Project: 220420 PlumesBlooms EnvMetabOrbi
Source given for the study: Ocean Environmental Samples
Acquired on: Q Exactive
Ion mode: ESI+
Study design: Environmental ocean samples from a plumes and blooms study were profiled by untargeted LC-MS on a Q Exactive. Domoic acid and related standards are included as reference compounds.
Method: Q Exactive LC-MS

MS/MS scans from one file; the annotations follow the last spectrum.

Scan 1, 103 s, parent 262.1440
109.0653 1 C7H9O+
111.0442 1 C6H7O2+
114.0550 1 C5H8NO2+
142.0502 2 C6H8NO3+
143.0712 1 C7H11O3+
152.0706 2 C8H10NO2+
156.0654 1 C7H10NO3+
188.1079 1 C12H14NO+ loss of C3H6O2
202.1244 1
212.0925 1
216.1022 2 C13H14NO2+ loss of C2H6O
216.1387 1 C14H18NO+ loss of CH2O2
218.1175 1 C13H16NO2+ loss of C2H4O
227.0913 2
244.0739 1
244.0963 1
244.1339 4 C15H18NO2+ loss of H2O
262.1441 100 C15H20NO3+ (precursor)
Scan 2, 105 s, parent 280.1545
134.0966 2 C9H12N+
149.0234 3 C8H5O3+
150.0271 2
178.0864 2 C10H12NO2+
182.1178 4 C10H16NO2+ loss of C5H6O2
192.1011 1
206.1176 1 C12H16NO2+ loss of C3H6O2
218.1175 1 C13H16NO2+ loss of C2H6O2
220.1339 2 C13H18NO2+ loss of C2H4O2
234.1130 1 C13H16NO3+ loss of C2H6O
234.1485 4 C14H20NO2+ loss of CH2O2
235.1072 2
262.1053 3
262.1451 2
262.1801 2
263.1031 2
263.1372 1
280.1549 100 C15H22NO4+ (precursor)
Scan 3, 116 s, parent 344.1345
89.0598 100 C4H9O2+
133.0861 81 C6H13O3+
173.0965 10 C12H13O+
177.1126 18 C8H17O4+
189.0907 11 C12H13O2+
217.0859 14 C13H13O3+
245.0812 12 C14H13O4+ loss of CH9NO4
263.0922 20 C14H15O5+ loss of CH7NO3
273.1127 10
281.1045 17
291.0870 21 C15H15O6+ loss of 2 H2O + NH3
291.1224 14
299.1232 11
309.0984 42
309.1338 11
326.1250 10
327.1109 38
327.2010 41
Scan 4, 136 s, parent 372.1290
130.1591 34
217.0860 28 C13H13O3+
245.0804 29 C14H13O4+
245.1170 26 C15H17O3+
263.0912 28 C14H15O5+
273.0759 36 C15H13O5+ loss of CH9NO4
273.1120 53
291.0873 62 C15H15O6+ loss of CH7NO3
291.1235 44
301.1076 36
309.0986 62
319.0818 57 C16H15O7+ loss of 2 H2O + NH3
319.1181 70
337.0927 100 C16H17O8+ loss of H2O + NH3
337.1299 81
354.1150 37
355.0999 68
355.1450 43
Scan 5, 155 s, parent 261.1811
84.0446 7 C4H6NO+
84.0810 3
86.0966 23 C5H12N+
88.0759 3
114.0914 5 C6H12NO+
132.1020 100 C6H14NO2+
149.0235 4
150.0915 3
156.1022 49 C8H14NO2+
198.1125 5 C10H16NO3+ loss of C2H9NO
215.0837 7
216.1015 4
217.0984 3
217.1339 3
233.1295 4
243.0769 8
243.1157 6
244.1179 4
Scan 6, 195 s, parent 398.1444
161.0446 45 C6H9O5+
271.0967 24 C16H15O4+
271.1330 26 C17H19O3+
289.1076 27 C16H17O5+
299.0922 28 C17H15O5+ loss of CH9NO4
299.1283 47
317.1023 57 C17H17O6+ loss of CH7NO3
317.1391 52
327.1230 31
335.1140 51 C17H19O7+ loss of CH5NO2
345.0969 49 C18H17O7+ loss of 2 H2O + NH3
345.1342 74
363.1083 100 C18H19O8+ loss of H2O + NH3
363.1451 94
380.1331 39
381.1201 91
381.1577 60
398.1446 31 C18H24NO9+ (precursor)
Scan 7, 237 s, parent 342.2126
87.0442 100 C4H7O2+
89.0598 8 C4H9O2+
99.0442 2
133.0861 4 C6H13O3+
215.1071 3
217.1229 2
233.1172 3
243.1017 3
247.0966 2
261.1128 6
279.1225 6
289.1078 5
289.1439 3
307.1187 11
307.1546 3
324.1493 2
325.1295 12
325.1908 4
Scan 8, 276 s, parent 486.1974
109.0649 24 C7H9O+
299.1278 26
313.1438 25 C19H21O4+
327.1229 32 C19H19O5+
341.1388 32 C20H21O5+
345.1335 30 C19H21O6+
359.1489 29 C20H23O6+
369.1317 34
373.1277 34 C20H21O7+
387.1410 63
387.1817 27
391.1377 34
405.1557 74 C21H25O8+ loss of CH7NO3
415.1319 42
423.1706 25
433.1444 88
433.1929 29
451.1597 100 C22H27O10+ loss of H2O + NH3
Scan 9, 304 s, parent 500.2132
177.0913 32 C11H13O2+
189.0921 30 C12H13O2+
299.1284 31
341.1380 41 C20H21O5+
355.1539 37 C21H23O5+
359.1497 32 C20H23O6+
369.1332 36 C21H21O6+
383.1476 51
387.1420 47
401.1588 72 C22H25O7+ loss of CH9NO4
405.1552 41 C21H25O8+ loss of C2H9NO3
419.1721 76
423.1693 31
429.1470 52
437.1808 42 C22H29O9+ loss of CH5NO2
447.1590 96
447.2094 40 C20H33NO10+•
465.1764 100 C23H29O10+ loss of H2O + NH3
Scan 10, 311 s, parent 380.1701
253.1225 17 C17H17O2+
255.1380 16 C17H19O2+
257.1172 13 C16H17O3+
271.1330 20 C17H19O3+
281.1536 15
299.1281 45 C18H19O4+ loss of CH7NO3
299.1642 25
317.1386 41 C18H21O5+ loss of CH5NO2
317.1753 13
327.1227 24 C19H19O5+ loss of 2 H2O + NH3
327.1594 29
345.1333 67 C19H21O6+ loss of H2O + NH3
345.1703 54
348.1441 14 C18H22NO6+ loss of CH4O
362.1606 28 C19H24NO6+ loss of H2O
363.1439 100 C19H23O7+ loss of NH3
363.1820 50
380.1712 38 C19H26NO7+ (precursor)
Scan 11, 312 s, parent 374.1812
137.1326 28 C10H17+
163.0755 16 C10H11O2+
219.1020 17
233.1177 27 C14H17O3+
247.1332 26 C15H19O3+
261.1122 25 C15H17O4+
275.1280 39 C16H19O4+ loss of CH9NO4
279.1230 27 C15H19O5+ loss of C2H9NO3
293.1384 55 C16H21O5+ loss of CH7NO3
297.1335 18 C15H21O6+ loss of C2H7NO2
303.1226 21 C17H19O5+ loss of H9NO3
307.1175 20 C16H19O6+ loss of CH9NO2
311.1489 34 C16H23O6+ loss of CH5NO2
321.1331 62 C17H21O6+ loss of 2 H2O + NH3
321.1696 19
325.1281 20 C16H21O7+ loss of CH7NO
339.1440 100 C17H23O7+ loss of H2O + NH3
357.1551 26 C17H25O8+ loss of NH3
Scan 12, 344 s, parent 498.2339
109.0650 29 C7H9O+
157.1011 28 C12H13+
161.0960 30 C11H13O+
283.1331 29
339.1588 29 C21H23O4+
353.1746 39 C22H25O4+
371.1862 40 C22H27O5+
385.1644 36 C22H25O6+
399.1824 64
403.1798 34
417.1513 28
417.1959 51
427.1721 43
435.2037 26
445.1876 100 C24H29O8+ loss of 2 H2O + NH3
463.1509 35
463.2045 100
481.2174 34
Scan 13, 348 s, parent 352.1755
227.1434 9 C16H19O+
229.1226 12 C15H17O2+
243.1380 19 C16H19O2+
245.1538 10 C16H21O2+
253.1227 9 C17H17O2+ loss of CH9NO4
271.1329 32 C17H19O3+ loss of CH7NO3
271.1687 10
273.1487 9 C17H21O3+ loss of CH5NO3
275.1281 11 C16H19O4+ loss of C2H7NO2
289.1435 41 C17H21O4+ loss of CH5NO2
299.1281 21 C18H19O4+ loss of 2 H2O + NH3
299.1643 11
317.1386 69 C18H21O5+ loss of H2O + NH3
317.1752 25
334.1668 12
335.1490 100 C18H23O6+ loss of NH3
335.1856 23
352.1765 30 C18H26NO6+ (precursor)
Scan 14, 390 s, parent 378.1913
155.0705 17 C8H11O3+
255.1393 13
269.1544 15 C18H21O2+
271.1693 9 C18H23O2+
279.1386 10 C19H19O2+ loss of CH9NO4
287.1660 8
297.1489 27 C19H21O3+ loss of CH7NO3
299.1657 8
301.1436 9 C18H21O4+ loss of C2H7NO2
315.1593 41 C19H23O4+ loss of CH5NO2
325.1436 32 C20H21O4+ loss of 2 H2O + NH3
343.1543 68 C20H23O5+ loss of H2O + NH3
343.1913 13
360.1846 13
361.1296 8
361.1648 100 C20H25O6+ loss of NH3
361.2024 13
378.1940 30 C20H28NO6+ (precursor)
Scan 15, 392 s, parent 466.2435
119.0854 21 C9H11+
133.1013 25 C10H13+
157.1013 24 C12H13+
339.1617 22
339.1960 21 C22H27O3+
367.1908 33 C23H27O4+ loss of CH9NO4
371.1488 22 C21H23O6+ loss of C3H13NO2
385.1566 37
385.2061 52
395.1855 30 C24H27O5+ loss of H9NO3
403.1693 45
403.2132 23 C23H31O6+ loss of CH5NO2
413.1560 26
413.1992 55
431.1661 77
431.2078 100 C24H31O7+ loss of H2O + NH3
449.1676 46
449.2213 38
Scan 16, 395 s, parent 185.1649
86.0966 100 C5H12N+ loss of C5H9NO
112.0758 53 C6H10NO+ loss of C4H11N
185.1650 39 C10H21N2O+ (precursor)
Scan 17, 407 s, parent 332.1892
87.0265 4 C4H7S+
88.0758 5 C4H10NO+
102.0914 9 C5H12NO+
106.0864 7 C4H12NO2+
107.0857 4 C8H11+
114.0374 6 C5H8NS+
127.0577 9 C7H11S+
141.0733 7 C8H13S+
167.0891 14 C10H15S+
169.1047 49 C10H17S+
184.1156 28 C10H18NS+
186.1311 14 C10H20NS+
198.1491 11 C11H20NO2+
202.1261 32 C10H20NOS+
248.1317 100 C11H22NO3S+ loss of C5H8O
270.1887 14 C15H28NOS+ loss of CH2O3
296.1682 16 C16H26NO2S+ loss of 2 H2O
332.1890 8 C16H30NO4S+ (precursor)
Scan 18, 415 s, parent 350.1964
171.1166 11 C13H15+
173.1327 30 C13H17+
213.1646 9 C16H21+
223.1487 9 C17H19+
241.1583 20 C17H21O+
260.2018 21 C17H26NO+ loss of C2H2O4
269.1538 23 C18H21O2+ loss of CH7NO3
286.1816 16
287.1283 14 C17H19O4+ loss of C2H9NO
287.1645 30 C18H23O3+ loss of CH5NO2
297.1488 22 C19H21O3+ loss of 2 H2O + NH3
304.1917 13 C18H26NO3+ loss of CH2O2
315.1229 18
315.1594 57 C19H23O4+ loss of H2O + NH3
332.1894 17
333.1332 20
333.1693 100 C19H25O5+ loss of NH3
350.1973 50 C19H28NO5+ (precursor)
Scan 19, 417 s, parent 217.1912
83.0494 2
100.0758 11 C5H10NO+
101.0596 2
111.0443 7 C6H7O2+
118.0861 2
129.0548 2
130.1593 7 C8H20N+ loss of C3H5NO2
145.1011 2
155.0704 11
156.1385 100 C9H18NO+ loss of C2H7NO
157.1009 2
159.0809 1
171.1170 3
173.0810 10
175.1120 2
189.0908 2
200.1646 9 C11H22NO2+ loss of NH3
217.1912 16 C11H25N2O2+ (precursor)
Scan 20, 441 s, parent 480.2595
83.0494 19 C5H7O+
101.0600 25 C5H9O2+
107.0855 20 C8H11+
111.0442 91 C6H7O2+
121.1011 19 C9H13+
129.0545 30 C6H9O3+
169.0859 31 C9H13O3+
187.0966 66 C9H15O4+
245.1380 100 C12H21O5+
259.1541 82 C13H23O5+
373.1875 33
399.1786 20
399.2214 34
427.2164 38
445.1809 30
445.2356 54
463.1899 20
463.2363 20

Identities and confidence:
1 (262.1440): Composition C15H20NO3+; not identified further.
2 (280.1545): Composition C15H22NO4+; not identified further.
3 (344.1345): C15H22NO8+; most likely C15H18O8 as [M+NH4]+. No structure assigned.
4 (372.1290): Composition C16H22NO9+; not identified further.
5 (261.1811): Composition C12H25N2O4+; not identified further.
6 (398.1444): Composition C18H24NO9+; not identified further.
7 (342.2126): C14H32NO8+; most likely C14H28O8 as [M+NH4]+. No structure assigned.
8 (486.1974): C22H32NO11+; most likely C22H28O11 as [M+NH4]+. No structure assigned.
9 (500.2132): Composition C23H34NO11+; not identified further.
10 (380.1701): Composition C19H26NO7+; not identified further.
11 (374.1812): C17H28NO8+; most likely C17H24O8 as [M+NH4]+. No structure assigned.
12 (498.2339): C24H36NO10+; most likely C24H32O10 as [M+NH4]+. No structure assigned.
13 (352.1755): Composition C18H26NO6+; not identified further.
14 (378.1913): Composition C20H28NO6+; not identified further.
15 (466.2435): C24H36NO8+; most likely C24H32O8 as [M+NH4]+. No structure assigned.
16 (185.1649): Composition C10H21N2O+; not identified further.
17 (332.1892): C16H30NO4S+; most likely C16H29NO4S as [M+H]+. No structure assigned.
18 (350.1964): Composition C19H28NO5+; not identified further.
19 (217.1912): Composition C11H25N2O2+; not identified further.
20 (480.2595): C25H38NO8+; most likely C25H34O8 as [M+NH4]+. No structure assigned.
